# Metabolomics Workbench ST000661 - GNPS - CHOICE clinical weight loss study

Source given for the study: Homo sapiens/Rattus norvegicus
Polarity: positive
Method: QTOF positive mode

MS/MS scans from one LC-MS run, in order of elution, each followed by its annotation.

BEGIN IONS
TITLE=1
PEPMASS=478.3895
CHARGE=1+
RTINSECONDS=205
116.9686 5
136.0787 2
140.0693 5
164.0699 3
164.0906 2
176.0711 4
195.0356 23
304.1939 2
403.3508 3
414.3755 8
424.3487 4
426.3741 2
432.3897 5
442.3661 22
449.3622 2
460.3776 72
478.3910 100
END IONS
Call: Composition C29H52NO4+; not identified further.
Peak formulas, by exact mass: 478.3910: C29H52NO4+ precursor; 460.3776: C29H50NO3+; 442.3661: C29H48NO2+; 414.3755: C28H48NO+; 176.0711: C10H10NO2+; 164.0699: C9H10NO2+

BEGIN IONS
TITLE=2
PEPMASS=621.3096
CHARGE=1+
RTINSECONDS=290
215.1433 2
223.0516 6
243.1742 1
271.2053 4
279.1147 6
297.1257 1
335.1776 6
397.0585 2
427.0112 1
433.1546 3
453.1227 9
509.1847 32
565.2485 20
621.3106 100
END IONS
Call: C33H51O7P2+; most likely C33H50O7P2 as [M+H]+. No structure assigned.
Candidates for C33H50O7P2 [M+H]+, with the chance of each: 0.30 CC(C)(C)c1ccc(OP2OCC3(CO2)COP(=O)(Oc2ccc(C(C)(C)C)cc2C(C)(C)C)OC3)c(C(C)(C)C)c1; 0.04 CC(C)(C)c1ccc(OP2(=O)OCC3(CO2)COP(=O)(c2ccc(C(C)(C)C)cc2C(C)(C)C)OC3)c(C(C)(C)C)c1 (in silico); 0.66 not listed
Peak formulas, by exact mass: 621.3106: C33H51O7P2+ precursor; 565.2485: C29H43O7P2+; 509.1847: C25H35O7P2+; 453.1227: C21H27O7P2+; 433.1546: C19H31O7P2+; 397.0585: C17H19O7P2+; 335.1776: C19H28O3P+; 279.1147: C15H20O3P+; 271.2053: C19H27O+; 223.0516: C11H12O3P+; 215.1433: C15H19O+

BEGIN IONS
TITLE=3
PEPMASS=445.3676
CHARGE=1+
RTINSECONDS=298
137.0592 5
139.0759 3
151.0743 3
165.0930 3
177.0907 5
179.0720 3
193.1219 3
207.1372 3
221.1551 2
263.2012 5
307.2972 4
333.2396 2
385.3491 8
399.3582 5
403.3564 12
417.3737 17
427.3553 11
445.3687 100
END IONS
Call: Composition C29H49O3+; not identified further.
Peak formulas, by exact mass: 445.3687: C29H49O3+ precursor; 427.3553: C29H47O2+; 417.3737: C28H49O2+; 403.3564: C27H47O2+; 385.3491: C27H45O+; 263.2012: C17H27O2+; 221.1551: C14H21O2+; 207.1372: C13H19O2+; 193.1219: C12H17O2+; 177.0907: C11H13O2+; 139.0759: C8H11O2+; 137.0592: C8H9O2+

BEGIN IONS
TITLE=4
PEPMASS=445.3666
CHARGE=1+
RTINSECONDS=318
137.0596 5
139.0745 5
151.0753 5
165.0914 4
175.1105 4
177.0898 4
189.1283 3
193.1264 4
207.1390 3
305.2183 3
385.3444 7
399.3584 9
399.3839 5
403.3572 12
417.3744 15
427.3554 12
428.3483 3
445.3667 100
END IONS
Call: Composition C29H49O3+; not identified further.
Candidates for C29H48O3 [M+H]+, with the chance of each: 0.17 CC(=O)Oc1cc(C)c2c(c1)CCC(C)(CCCC(C)CCCC(C)CCCC(C)C)O2; 0.05 CC(=CCC1=C(C)C(=O)C2(C)OC2(C)C1=O)CCCC(C)CCCC(C)CCCC(C)C; 0.03 Cc1c(C)c2c(c(C)c1O)CC(=O)C(C)(CCCC(C)CCCC(C)CCCC(C)C)O2; 0.75 not listed
Peak formulas, by exact mass: 445.3667: C29H49O3+ precursor; 427.3554: C29H47O2+; 417.3744: C28H49O2+; 403.3572: C27H47O2+; 207.1390: C13H19O2+; 189.1283: C13H17O+; 165.0914: C10H13O2+; 151.0753: C9H11O2+; 139.0745: C8H11O2+; 137.0596: C8H9O2+

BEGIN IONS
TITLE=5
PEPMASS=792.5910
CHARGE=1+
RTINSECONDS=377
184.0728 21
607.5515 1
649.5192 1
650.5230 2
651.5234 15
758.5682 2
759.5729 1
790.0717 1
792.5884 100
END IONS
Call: [M+H]+ of PC O-38:6, C46H82NO7P (rule-based lipid annotation).
Peak formulas, by exact mass: 792.5884: C46H83NO7P+ precursor; 184.0728: C5H15NO4P+

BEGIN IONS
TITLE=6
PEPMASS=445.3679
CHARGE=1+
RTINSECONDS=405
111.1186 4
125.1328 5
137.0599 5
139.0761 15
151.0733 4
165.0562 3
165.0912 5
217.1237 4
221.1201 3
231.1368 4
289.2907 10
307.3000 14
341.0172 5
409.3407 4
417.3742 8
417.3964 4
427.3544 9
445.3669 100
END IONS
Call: Composition C29H49O3+; not identified further.
Peak formulas, by exact mass: 445.3669: C29H49O3+ precursor; 417.3742: C28H49O2+; 307.3000: C21H39O+; 289.2907: C21H37+; 231.1368: C15H19O2+; 217.1237: C14H17O2+; 165.0912: C10H13O2+; 139.0761: C8H11O2+; 137.0599: C8H9O2+; 125.1328: C9H17+

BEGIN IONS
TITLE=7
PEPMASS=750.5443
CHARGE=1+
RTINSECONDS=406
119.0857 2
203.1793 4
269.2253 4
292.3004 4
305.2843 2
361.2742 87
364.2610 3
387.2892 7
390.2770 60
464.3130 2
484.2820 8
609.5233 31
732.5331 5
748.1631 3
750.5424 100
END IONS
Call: C43H77NO7P+; most likely C43H76NO7P as [M+H]+. No structure assigned. Likely class: Glycerophospholipids.
Peak formulas, by exact mass: 750.5424: C43H77NO7P+ precursor; 732.5331: C43H75NO6P+; 484.2820: C25H43NO6P+; 390.2770: C20H41NO4P+; 387.2892: C25H39O3+; 361.2742: C23H37O3+; 292.3004: C20H38N+; 269.2253: C20H29+; 203.1793: C15H23+

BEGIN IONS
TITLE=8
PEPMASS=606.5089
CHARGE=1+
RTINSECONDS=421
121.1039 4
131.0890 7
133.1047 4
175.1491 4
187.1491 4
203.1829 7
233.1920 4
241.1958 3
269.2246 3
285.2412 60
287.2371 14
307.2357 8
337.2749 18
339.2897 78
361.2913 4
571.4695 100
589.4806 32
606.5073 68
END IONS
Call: Best ion formula, uncertain: C37H68NO5+.
Peak formulas, by exact mass: 606.5073: C37H68NO5+ precursor; 589.4806: C37H65O5+; 571.4695: C37H63O4+; 339.2897: C21H39O3+; 337.2749: C21H37O3+; 287.2371: C20H31O+; 285.2412: C17H33O3+; 175.1491: C13H19+

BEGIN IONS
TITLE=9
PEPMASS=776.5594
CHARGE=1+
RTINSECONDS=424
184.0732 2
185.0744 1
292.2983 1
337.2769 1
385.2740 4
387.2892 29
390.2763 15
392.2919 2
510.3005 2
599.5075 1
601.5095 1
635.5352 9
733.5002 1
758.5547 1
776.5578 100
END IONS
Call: Composition C45H79NO7P+; not identified further. Likely class: Glycerophospholipids.
Peak formulas, by exact mass: 776.5578: C45H79NO7P+ precursor; 510.3005: C27H45NO6P+; 392.2919: C20H43NO4P+; 390.2763: C20H41NO4P+; 387.2892: C25H39O3+; 184.0732: C5H15NO4P+

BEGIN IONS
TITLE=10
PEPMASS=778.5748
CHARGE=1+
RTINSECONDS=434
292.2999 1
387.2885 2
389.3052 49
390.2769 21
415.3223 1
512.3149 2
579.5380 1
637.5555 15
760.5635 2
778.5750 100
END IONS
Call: C45H81NO7P+; most likely C45H80NO7P as [M+H]+. No structure assigned.
Peak formulas, by exact mass: 778.5750: C45H81NO7P+ precursor; 637.5555: C43H73O3+; 512.3149: C27H47NO6P+; 390.2769: C20H41NO4P+; 389.3052: C25H41O3+

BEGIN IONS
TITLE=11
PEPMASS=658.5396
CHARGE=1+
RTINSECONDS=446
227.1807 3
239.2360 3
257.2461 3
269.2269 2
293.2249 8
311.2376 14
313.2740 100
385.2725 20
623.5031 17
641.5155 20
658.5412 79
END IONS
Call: Level 3: DG 16:0_22:6 | C41H68O5 | [M+NH4]+. Chain lengths come from the fragments; sn-positions and double-bond positions are open.
Peak formulas, by exact mass: 658.5412: C41H72NO5+ precursor; 641.5155: C41H69O5+; 623.5031: C41H67O4+; 385.2725: C25H37O3+; 313.2740: C19H37O3+; 311.2376: C22H31O+; 293.2249: C22H29+

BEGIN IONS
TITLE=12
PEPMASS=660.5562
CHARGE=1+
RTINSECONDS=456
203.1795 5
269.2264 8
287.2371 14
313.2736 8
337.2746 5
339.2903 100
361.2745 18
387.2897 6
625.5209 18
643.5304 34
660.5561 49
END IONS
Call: diacylglycerol; DG 18:1_20:4; C41H70O5; [M+NH4]+. Chain lengths come from the fragments; sn-positions and double-bond positions are open.
Peak formulas, by exact mass: 660.5561: C41H74NO5+ precursor; 643.5304: C41H71O5+; 625.5209: C41H69O4+; 387.2897: C25H39O3+; 361.2745: C23H37O3+; 339.2903: C21H39O3+; 337.2746: C21H37O3+; 313.2736: C19H37O3+; 287.2371: C20H31O+; 269.2264: C20H29+; 203.1795: C15H23+

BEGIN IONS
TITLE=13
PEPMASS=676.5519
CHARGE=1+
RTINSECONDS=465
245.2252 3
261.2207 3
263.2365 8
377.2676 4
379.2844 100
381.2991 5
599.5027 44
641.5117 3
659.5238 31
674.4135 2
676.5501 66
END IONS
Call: Best ion formula, uncertain: C41H74NO6+.
Peak formulas, by exact mass: 676.5501: C41H74NO6+ precursor; 659.5238: C41H71O6+; 599.5027: C39H67O4+; 381.2991: C23H41O4+; 379.2844: C23H39O4+; 263.2365: C18H31O+

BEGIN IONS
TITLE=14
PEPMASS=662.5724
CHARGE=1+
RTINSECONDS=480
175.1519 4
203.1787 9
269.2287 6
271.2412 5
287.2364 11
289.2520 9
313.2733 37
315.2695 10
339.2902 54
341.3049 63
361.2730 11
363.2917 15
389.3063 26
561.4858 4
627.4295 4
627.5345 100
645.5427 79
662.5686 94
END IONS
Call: DG 38:4, C41H72O5, [M+NH4]+; diacylglycerol by its class-specific fragments. Sum composition; the individual chains are not resolved.
Peak formulas, by exact mass: 662.5686: C41H76NO5+ precursor; 645.5427: C41H73O5+; 627.5345: C41H71O4+; 561.4858: C36H65O4+; 389.3063: C25H41O3+; 363.2917: C23H39O3+; 361.2730: C23H37O3+; 341.3049: C21H41O3+; 339.2902: C21H39O3+; 315.2695: C22H35O+; 313.2733: C19H37O3+; 289.2520: C20H33O+; 287.2364: C20H31O+; 271.2412: C20H31+; 203.1787: C15H23+

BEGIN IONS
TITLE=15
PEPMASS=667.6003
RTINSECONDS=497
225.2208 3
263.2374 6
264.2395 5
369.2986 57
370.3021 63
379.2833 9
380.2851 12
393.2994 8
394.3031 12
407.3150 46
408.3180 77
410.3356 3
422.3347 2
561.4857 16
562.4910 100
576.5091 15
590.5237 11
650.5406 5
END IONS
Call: Unassigned.

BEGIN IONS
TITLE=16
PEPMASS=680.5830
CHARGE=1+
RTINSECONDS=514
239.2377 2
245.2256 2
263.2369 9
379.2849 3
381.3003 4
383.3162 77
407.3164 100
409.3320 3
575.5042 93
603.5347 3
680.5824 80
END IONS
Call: C41H78NO6+; most likely C41H74O6 as [M+NH4]+. No structure assigned.
Peak formulas, by exact mass: 680.5824: C41H78NO6+ precursor; 575.5042: C37H67O4+; 407.3164: C25H43O4+; 383.3162: C23H43O4+; 263.2369: C18H31O+

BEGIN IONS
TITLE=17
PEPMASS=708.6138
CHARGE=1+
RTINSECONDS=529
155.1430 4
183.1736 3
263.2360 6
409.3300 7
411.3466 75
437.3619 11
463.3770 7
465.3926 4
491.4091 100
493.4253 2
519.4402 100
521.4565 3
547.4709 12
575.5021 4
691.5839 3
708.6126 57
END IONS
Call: triacylglycerol; TG 40:2; C43H78O6; [M+NH4]+.
Peak formulas, by exact mass: 708.6126: C43H82NO6+ precursor; 575.5021: C37H67O4+; 547.4709: C35H63O4+; 519.4402: C33H59O4+; 491.4091: C31H55O4+; 465.3926: C29H53O4+; 463.3770: C29H51O4+; 437.3619: C27H49O4+; 411.3466: C25H47O4+; 409.3300: C25H45O4+; 263.2360: C18H31O+

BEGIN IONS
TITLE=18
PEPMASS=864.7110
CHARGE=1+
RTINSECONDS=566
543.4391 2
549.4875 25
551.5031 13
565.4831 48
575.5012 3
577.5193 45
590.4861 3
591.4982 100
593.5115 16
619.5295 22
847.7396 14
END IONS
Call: Best ion formula, uncertain: C55H94NO6+.
Peak formulas, by exact mass: 619.5295: C39H71O5+; 593.5115: C37H69O5+; 591.4982: C37H67O5+; 577.5193: C37H69O4+; 565.4831: C35H65O5+; 551.5031: C35H67O4+; 549.4875: C35H65O4+

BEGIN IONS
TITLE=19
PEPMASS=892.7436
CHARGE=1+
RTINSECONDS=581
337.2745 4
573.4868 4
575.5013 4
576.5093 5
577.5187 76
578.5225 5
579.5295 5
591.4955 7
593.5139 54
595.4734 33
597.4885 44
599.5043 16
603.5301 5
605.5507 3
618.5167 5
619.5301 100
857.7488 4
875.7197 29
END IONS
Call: Level 3: TG 54:8 | C57H94O6 | [M+NH4]+. Only the total of carbons and double bonds is known.
Peak formulas, by exact mass: 619.5301: C39H71O5+; 599.5043: C39H67O4+; 597.4885: C39H65O4+; 595.4734: C39H63O4+; 593.5139: C37H69O5+; 591.4955: C37H67O5+; 577.5187: C37H69O4+; 575.5013: C37H67O4+

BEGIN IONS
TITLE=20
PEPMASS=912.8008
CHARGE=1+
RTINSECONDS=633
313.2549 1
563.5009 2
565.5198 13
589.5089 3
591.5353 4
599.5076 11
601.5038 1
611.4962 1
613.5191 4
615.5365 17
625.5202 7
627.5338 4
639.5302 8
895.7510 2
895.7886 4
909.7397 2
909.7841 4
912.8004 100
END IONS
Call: Composition C58H106NO6+; not identified further.
Peak formulas, by exact mass: 912.8004: C58H106NO6+ precursor; 627.5338: C41H71O4+; 625.5202: C41H69O4+; 615.5365: C40H71O4+; 613.5191: C40H69O4+; 599.5076: C39H67O4+; 591.5353: C38H71O4+; 589.5089: C37H67NO4+•; 565.5198: C36H69O4+; 563.5009: C36H67O4+; 313.2549: C22H33O+

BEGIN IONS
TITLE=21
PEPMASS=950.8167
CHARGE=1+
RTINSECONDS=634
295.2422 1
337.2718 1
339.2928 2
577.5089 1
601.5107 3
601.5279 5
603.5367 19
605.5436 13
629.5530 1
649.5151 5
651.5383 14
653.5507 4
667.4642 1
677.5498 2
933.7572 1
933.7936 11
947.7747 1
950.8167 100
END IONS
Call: Composition C61H108NO6+; not identified further.
Peak formulas, by exact mass: 950.8167: C61H108NO6+ precursor; 933.7936: C61H105O6+; 677.5498: C45H73O4+; 653.5507: C43H73O4+; 651.5383: C43H71O4+; 629.5530: C41H73O4+; 603.5367: C39H71O4+; 601.5107: C38H67NO4+•; 339.2928: C24H37N+•; 295.2422: C22H31+

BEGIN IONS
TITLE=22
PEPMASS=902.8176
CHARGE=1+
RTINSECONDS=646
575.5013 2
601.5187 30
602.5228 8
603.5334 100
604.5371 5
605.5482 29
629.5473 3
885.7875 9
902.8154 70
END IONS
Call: triacylglycerol; TG 54:3; C57H104O6; [M+NH4]+.
Peak formulas, by exact mass: 902.8154: C57H108NO6+ precursor; 885.7875: C57H105O6+; 605.5482: C39H73O4+; 603.5334: C39H71O4+; 601.5187: C39H69O4+

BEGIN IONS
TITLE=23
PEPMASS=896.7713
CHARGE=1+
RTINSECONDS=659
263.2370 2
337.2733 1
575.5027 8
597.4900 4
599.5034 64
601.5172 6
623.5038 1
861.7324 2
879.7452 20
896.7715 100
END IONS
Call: [M+NH4]+ of TG 54:6, C57H98O6 (rule-based lipid annotation).
Peak formulas, by exact mass: 896.7715: C57H102NO6+ precursor; 879.7452: C57H99O6+; 601.5172: C39H69O4+; 599.5034: C39H67O4+; 597.4900: C39H65O4+; 575.5027: C37H67O4+

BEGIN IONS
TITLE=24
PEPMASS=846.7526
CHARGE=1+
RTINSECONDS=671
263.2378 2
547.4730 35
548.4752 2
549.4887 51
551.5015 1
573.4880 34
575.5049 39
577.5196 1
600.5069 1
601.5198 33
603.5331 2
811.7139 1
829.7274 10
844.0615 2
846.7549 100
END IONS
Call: Lipid: TG 50:3 (C53H96O6, [M+NH4]+).
Peak formulas, by exact mass: 846.7549: C53H100NO6+ precursor; 829.7274: C53H97O6+; 603.5331: C39H71O4+; 601.5198: C39H69O4+; 575.5049: C37H67O4+; 573.4880: C37H65O4+; 549.4887: C35H65O4+; 547.4730: C35H63O4+; 263.2378: C18H31O+

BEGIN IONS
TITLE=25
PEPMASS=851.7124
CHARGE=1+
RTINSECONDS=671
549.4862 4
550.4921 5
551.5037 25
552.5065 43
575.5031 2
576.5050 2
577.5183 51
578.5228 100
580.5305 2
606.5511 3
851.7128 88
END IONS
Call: Best ion formula, uncertain: C53H96NaO6+.

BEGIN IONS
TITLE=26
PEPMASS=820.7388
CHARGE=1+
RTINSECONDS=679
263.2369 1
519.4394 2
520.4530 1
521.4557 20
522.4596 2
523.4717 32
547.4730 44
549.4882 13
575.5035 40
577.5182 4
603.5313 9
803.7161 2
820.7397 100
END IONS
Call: [M+NH4]+ of TG 48:2, C51H94O6 (rule-based lipid annotation). Sum composition; the individual chains are not resolved.
Peak formulas, by exact mass: 820.7397: C51H98NO6+ precursor; 803.7161: C51H95O6+; 577.5182: C37H69O4+; 575.5035: C37H67O4+; 549.4882: C35H65O4+; 547.4730: C35H63O4+; 523.4717: C33H63O4+; 521.4557: C33H61O4+; 519.4394: C33H59O4+

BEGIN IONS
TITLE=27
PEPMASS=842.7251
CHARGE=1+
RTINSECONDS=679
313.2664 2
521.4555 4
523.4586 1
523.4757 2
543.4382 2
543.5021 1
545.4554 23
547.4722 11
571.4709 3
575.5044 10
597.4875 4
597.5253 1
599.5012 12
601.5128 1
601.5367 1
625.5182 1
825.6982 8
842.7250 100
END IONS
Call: Lipid: TG 50:5 (C53H92O6, [M+NH4]+).
Peak formulas, by exact mass: 842.7250: C53H96NO6+ precursor; 825.6982: C53H93O6+; 625.5182: C41H69O4+; 599.5012: C39H67O4+; 597.5253: C40H69O3+; 597.4875: C39H65O4+; 575.5044: C37H67O4+; 571.4709: C37H63O4+; 547.4722: C35H63O4+; 545.4554: C35H61O4+; 543.4382: C35H59O4+; 521.4555: C33H61O4+

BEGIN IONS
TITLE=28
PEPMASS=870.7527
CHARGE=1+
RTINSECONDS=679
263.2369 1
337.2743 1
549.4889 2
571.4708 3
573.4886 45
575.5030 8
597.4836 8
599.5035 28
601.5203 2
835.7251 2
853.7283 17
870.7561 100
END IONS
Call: [M+NH4]+ of TG 52:5, C55H96O6 (rule-based lipid annotation). Sum composition; the individual chains are not resolved.
Peak formulas, by exact mass: 870.7561: C55H100NO6+ precursor; 853.7283: C55H97O6+; 601.5203: C39H69O4+; 599.5035: C39H67O4+; 575.5030: C37H67O4+; 573.4886: C37H65O4+; 571.4708: C37H63O4+; 549.4889: C35H65O4+

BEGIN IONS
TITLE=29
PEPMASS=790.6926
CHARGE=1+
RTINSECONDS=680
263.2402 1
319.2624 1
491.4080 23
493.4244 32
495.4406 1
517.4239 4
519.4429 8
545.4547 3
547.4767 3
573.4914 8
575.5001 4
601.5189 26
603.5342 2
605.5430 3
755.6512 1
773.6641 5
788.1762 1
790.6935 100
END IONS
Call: Lipid: TG 46:3 (C49H88O6, [M+NH4]+). Sum composition; the individual chains are not resolved.
Peak formulas, by exact mass: 790.6935: C49H92NO6+ precursor; 773.6641: C49H89O6+; 603.5342: C39H71O4+; 601.5189: C39H69O4+; 573.4914: C37H65O4+; 545.4547: C35H61O4+; 519.4429: C33H59O4+; 517.4239: C33H57O4+; 493.4244: C31H57O4+; 491.4080: C31H55O4+

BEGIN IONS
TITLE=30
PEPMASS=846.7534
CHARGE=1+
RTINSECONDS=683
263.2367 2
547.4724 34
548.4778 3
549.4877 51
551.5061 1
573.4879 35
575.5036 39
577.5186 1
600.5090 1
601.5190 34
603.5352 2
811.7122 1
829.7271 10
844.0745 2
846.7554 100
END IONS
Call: [M+NH4]+ of TG 50:3, C53H96O6 (rule-based lipid annotation).
Peak formulas, by exact mass: 846.7554: C53H100NO6+ precursor; 829.7271: C53H97O6+; 601.5190: C39H69O4+; 575.5036: C37H67O4+; 573.4879: C37H65O4+; 549.4877: C35H65O4+; 547.4724: C35H63O4+; 263.2367: C18H31O+

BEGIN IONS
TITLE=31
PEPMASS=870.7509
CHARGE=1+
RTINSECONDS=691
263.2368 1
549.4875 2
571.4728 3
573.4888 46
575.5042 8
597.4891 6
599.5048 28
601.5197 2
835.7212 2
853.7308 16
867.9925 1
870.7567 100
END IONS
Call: triacylglycerol; TG 52:5; C55H96O6; [M+NH4]+.
Peak formulas, by exact mass: 870.7567: C55H100NO6+ precursor; 853.7308: C55H97O6+; 599.5048: C39H67O4+; 597.4891: C39H65O4+; 575.5042: C37H67O4+; 573.4888: C37H65O4+; 571.4728: C37H63O4+; 549.4875: C35H65O4+

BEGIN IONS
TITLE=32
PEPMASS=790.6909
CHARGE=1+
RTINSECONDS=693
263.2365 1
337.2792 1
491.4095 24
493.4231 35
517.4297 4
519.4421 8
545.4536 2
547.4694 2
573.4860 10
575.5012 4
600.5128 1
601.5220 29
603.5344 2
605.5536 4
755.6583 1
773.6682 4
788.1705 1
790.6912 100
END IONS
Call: [M+NH4]+ of TG 46:3, C49H88O6 (rule-based lipid annotation).
Peak formulas, by exact mass: 790.6912: C49H92NO6+ precursor; 773.6682: C49H89O6+; 605.5536: C39H73O4+; 603.5344: C39H71O4+; 601.5220: C39H69O4+; 575.5012: C37H67O4+; 573.4860: C37H65O4+; 547.4694: C35H63O4+; 545.4536: C35H61O4+; 519.4421: C33H59O4+; 493.4231: C31H57O4+; 491.4095: C31H55O4+
